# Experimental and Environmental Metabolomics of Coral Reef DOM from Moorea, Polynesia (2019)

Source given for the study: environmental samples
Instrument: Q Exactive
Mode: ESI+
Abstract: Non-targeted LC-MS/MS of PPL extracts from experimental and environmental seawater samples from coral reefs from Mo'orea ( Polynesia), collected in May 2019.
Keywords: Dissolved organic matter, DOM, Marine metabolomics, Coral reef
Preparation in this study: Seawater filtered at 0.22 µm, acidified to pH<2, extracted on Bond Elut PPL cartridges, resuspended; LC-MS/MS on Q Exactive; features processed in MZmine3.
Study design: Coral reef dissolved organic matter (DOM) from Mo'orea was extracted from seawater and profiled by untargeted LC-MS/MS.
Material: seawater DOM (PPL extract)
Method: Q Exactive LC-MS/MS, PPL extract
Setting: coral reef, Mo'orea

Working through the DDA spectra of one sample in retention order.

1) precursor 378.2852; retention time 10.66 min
81.0701 17 C6H9+
83.0494 6 C5H7O+
85.0651 6 C5H9O+
89.0598 6 C4H9O2+
93.0700 6 C7H9+
95.0856 18 C7H11+
97.0650 6 C6H9O+
97.1012 5 C7H13+
105.0699 5 C8H9+
107.0855 7 C8H11+
109.1013 9 C8H13+
111.0441 31 C6H7O2+
111.0807 5 C7H11O+
115.0754 21 C6H11O2+
119.0857 5 C9H11+
121.1013 6
123.1167 5 C9H15+
127.0752 5 C7H11O2+
129.0183 100 C5H5O4+
129.0546 17 C6H9O3+
133.1013 7 C10H13+
135.1170 5 C10H15+
137.1327 6 C10H17+
138.0911 8
143.0704 37 C7H11O3+
157.0135 6
161.0810 46 C7H13O4+
175.0968 10 C8H15O4+
185.0810 66 C9H13O4+
201.1641 6 C15H21+
247.1694 5 C16H23O2+
259.1534 11
265.1803 9 C16H25O3+
297.2063 37 C17H29O4+ (C2H11NO2 lost)
315.2155 10
329.2341 10
Likely formula C19H36O6 ([M+NH4]+, ion C19H40NO6+). Estimated probability 0.93.

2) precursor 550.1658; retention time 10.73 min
79.0544 7 C6H7+
81.0701 5 C6H9+
85.0649 6 C5H9O+
91.0542 6 C7H7+
93.0699 8 C7H9+
95.0492 3
95.0856 4 C7H11+
97.0649 3
99.0439 3
105.0336 9 C7H5O+
105.0700 18 C8H9+
106.0777 3
107.0856 56 C8H11+
109.0649 21 C7H9O+
117.0911 3
119.0857 3
121.1012 19
123.0804 4
125.0962 4
131.0856 63 C10H11+
132.0934 5 C5H11FN3+
133.1011 3
149.0962 100 C10H13O+
150.1040 7 C5H13FN3O+
163.0754 42 C10H11O2+
167.1068 64 C10H15O2+
232.9821 4
239.1279 10 C13H19O4+
258.9982 4
277.0087 19
295.0191 31
Formula only (level 4): C22H26F3N3O10, [M+H]+.

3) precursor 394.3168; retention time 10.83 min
81.0702 4
89.0598 6 C4H9O2+
95.0856 6 C7H11+
107.0856 3
111.1170 5 C8H15+
113.0962 100 C7H13O+
133.0649 6 C9H9O+
133.1012 6 C10H13+
147.1172 6 C11H15+
149.0235 16
161.0598 13
163.0968 3
195.1228 4 C8H19O5+
216.1422 3
227.2004 4
249.1852 14
281.2116 12 C17H29O3+
Best ion formula, uncertain: C20H44NO6+. Estimated probability 0.75.

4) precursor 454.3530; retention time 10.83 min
81.0693 7 C6H9+
85.0650 6 C5H9O+
89.0598 12
93.0701 7 C7H9+
95.0493 6 C6H7O+
95.0856 12 C7H11+
97.0648 5 C6H9O+
97.1013 6 C7H13+
99.0443 6 C5H7O2+
107.0856 14 C8H11+
109.0650 9 C7H9O+
109.1014 12 C8H13+
119.0857 11 C9H11+
121.1013 9
125.0962 16 C8H13O+
133.0861 6
133.1012 8 C10H13+
135.0808 6 C9H11O+
137.0961 8 C9H13O+
139.1119 52 C9H15O+
145.1014 6 C11H13+
147.1170 8 C11H15+
149.0963 9 C10H13O+
153.0912 7 C9H13O2+
154.1229 6 C9H16NO+
155.1068 7 C9H15O2+
167.1069 9 C10H15O2+
173.1172 7 C9H17O3+
185.1178 9 C10H17O3+
189.1640 32 C14H21+
199.1328 8 C11H19O3+
203.1279 100 C10H19O4+
207.1397 6
207.1746 34 C14H23O+
239.1645 22 C14H23O3+
436.3985 8
Best ion formula, uncertain: C26H48NO5+. Estimated probability 0.82.

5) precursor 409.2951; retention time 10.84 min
81.0702 5 C6H9+
83.0494 4 C5H7O+
83.0857 4 C6H11+
93.0700 6 C7H9+
95.0856 9 C7H11+
97.0649 4
97.1013 12 C7H13+
99.0440 5 C5H7O2+
107.0856 10 C8H11+
109.0650 7 C7H9O+
109.1014 9 C8H13+
119.0857 11 C9H11+
121.1011 8
123.0805 3
123.1172 3
125.0962 22 C8H13O+
133.1014 9 C10H13+
135.0804 8 C9H11O+
137.0964 8 C9H13O+
139.1119 94 C9H15O+
147.1170 8 C11H15+
149.1329 3
153.0914 7 C9H13O2+
155.1066 4
157.1221 3
161.1326 3
163.1490 5 C12H19+
173.1176 5 C9H17O3+
185.1173 11 C10H17O3+
189.1639 51 C14H21+
203.1279 100 C10H19O4+
207.1405 5
207.1745 40 C14H23O+
239.1645 16 C14H23O3+
409.2936 7 C24H41O5+ (precursor)
Best ion formula, uncertain: C24H41O5+. Estimated probability 0.84.

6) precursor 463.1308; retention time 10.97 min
91.0575 17 C4H11S+
149.0450 9
156.1384 4
167.0557 16
223.0639 65
225.0431 51
227.0225 9
234.1527 4
268.9788 4
281.0511 10
283.0307 9
285.0098 12
297.0829 6
299.0621 100 C16H9F2N2O2+
303.0207 3
355.0704 16 C19H13F2N2OS+
359.0292 5 C17H9F2N2O3S+
Composition C23H22F3N2O3S+; not identified further. Estimated probability 0.92.

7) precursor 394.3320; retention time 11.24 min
84.0809 7 C5H10N+
89.0598 11
112.0757 100 C6H10NO+
113.0596 3
130.0863 89 C6H12NO2+
133.0860 6
195.1228 14
Likely formula C24H43NO3 ([M+H]+, ion C24H44NO3+). Estimated probability 0.85.

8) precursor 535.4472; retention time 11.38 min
81.0702 4 C6H9+
95.0493 5 C6H7O+
95.0856 16 C7H11+
96.0808 15 C6H10N+
97.1013 6 C7H13+
105.0699 3
107.0854 4
114.0914 7 C6H12NO+
123.0807 15
140.1071 78 C8H14NO+
151.0752 4
158.1177 100 C8H16NO2+
209.1171 3
236.1648 56 C14H22NO2+
254.1750 30 C14H24NO3+
404.3524 4 C26H46NO2+
422.3611 8
Composition C32H59N2O4+; not identified further. Estimated probability 0.96.

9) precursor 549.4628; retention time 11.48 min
96.0809 6 C6H10N+
109.1013 9 C8H13+
114.0914 7 C6H12NO+
137.0962 20 C9H13O+
154.1228 56 C9H16NO+
172.1333 100 C9H18NO2+
250.1804 54 C15H24NO2+
268.1910 22 C15H26NO3+
418.3689 7 C27H48NO2+
436.3792 4
Best ion formula, uncertain: C33H61N2O4+. This ion alone may not settle the call. Estimated probability 0.83.

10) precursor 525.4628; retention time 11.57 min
79.0543 5 C6H7+
81.0698 8 C6H9+
82.0649 6 C5H8N+
85.0649 11 C5H9O+
89.0600 5
93.0701 6 C7H9+
95.0857 13 C7H11+
107.0856 20 C8H11+
109.0649 10 C7H9O+
109.1016 9 C8H13+
121.1011 13
123.0805 8
125.0968 8 C8H13O+
131.0860 6 C10H11+
139.0755 5 C8H11O2+
147.1170 5 C11H15+
148.1124 12 C10H14N+
149.0962 93 C10H13O+
166.1228 100 C10H16NO+
167.1069 39 C10H15O2+
181.1223 11 C11H17O2+
184.1340 40 C10H18NO2+
254.9762 5
280.2660 6
282.2795 10 C18H36NO+
317.2524 10
430.3676 12 C28H48NO2+ (C3H13NO2 lost)
448.3758 12
484.0611 6
Composition C31H61N2O4+; not identified further. Estimated probability 0.91.

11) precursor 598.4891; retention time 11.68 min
81.0701 9 C6H9+
83.0858 9 C6H11+
85.0645 9 C5H9O+
85.1014 14 C6H13+
87.0440 6 C4H7O2+
89.0598 100
93.0701 7 C7H9+
95.0857 10 C7H11+
97.1013 8 C7H13+
98.9907 6
107.0858 6 C8H11+
109.1018 8 C8H13+
113.0592 6 C6H9O2+
117.0916 7 C6H13O2+
121.1012 7
133.0860 59
152.1080 6 C9H14NO+
154.1228 23 C9H16NO+
163.0758 7 C10H11O2+
172.1334 23 C9H18NO2+
177.1123 17
179.1414 6
295.1747 5 C13H27O7+
357.2536 5
371.2264 12
581.4601 16
Composition C31H68NO9+; not identified further. Estimated probability 0.99.

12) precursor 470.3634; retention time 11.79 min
81.0701 6 C6H9+
83.0859 6 C6H11+
93.0702 6 C7H9+
95.0856 11 C7H11+
97.1014 4 C7H13+
107.0855 6 C8H11+
109.1013 7 C8H13+
111.1169 4
121.0649 52 C8H9O+
121.1012 6
123.1170 4
129.0700 100 C10H9+
131.0494 22 C9H7O+
132.0809 19 C9H10N+
133.1015 5 C10H13+
135.1172 4 C10H15+
149.1330 4 C11H17+
157.0653 6 C11H9O+
163.0757 10 C10H11O2+
174.0918 22 C11H12NO+
175.0755 43 C11H11O2+
188.1071 15 C12H14NO+
189.0911 38 C12H13O2+
206.1178 75 C12H16NO2+
237.1854 7 C15H25O2+
247.2426 4 C18H31+
265.2530 4 C18H33O+
282.2796 8 C18H36NO+
470.3603 14 C30H48NO3+ (precursor)
Best ion formula, uncertain: C30H48NO3+. Estimated probability 0.88.

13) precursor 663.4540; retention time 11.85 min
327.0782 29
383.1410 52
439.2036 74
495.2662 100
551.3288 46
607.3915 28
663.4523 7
No annotation.

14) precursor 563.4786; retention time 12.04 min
96.0809 6 C6H10N+
105.0336 10 C7H5O+
109.1013 6 C8H13+
114.0912 4 C6H12NO+
137.0962 16 C9H13O+
154.1228 38 C9H16NO+
163.0755 27 C10H11O2+
186.1490 100 C10H20NO2+
250.1805 40 C15H24NO2+
282.2068 25 C16H28NO3+
418.3691 5 C27H48NO2+
450.3947 7 C28H52NO3+
Best ion formula, uncertain: C34H63N2O4+. Estimated probability 0.80.
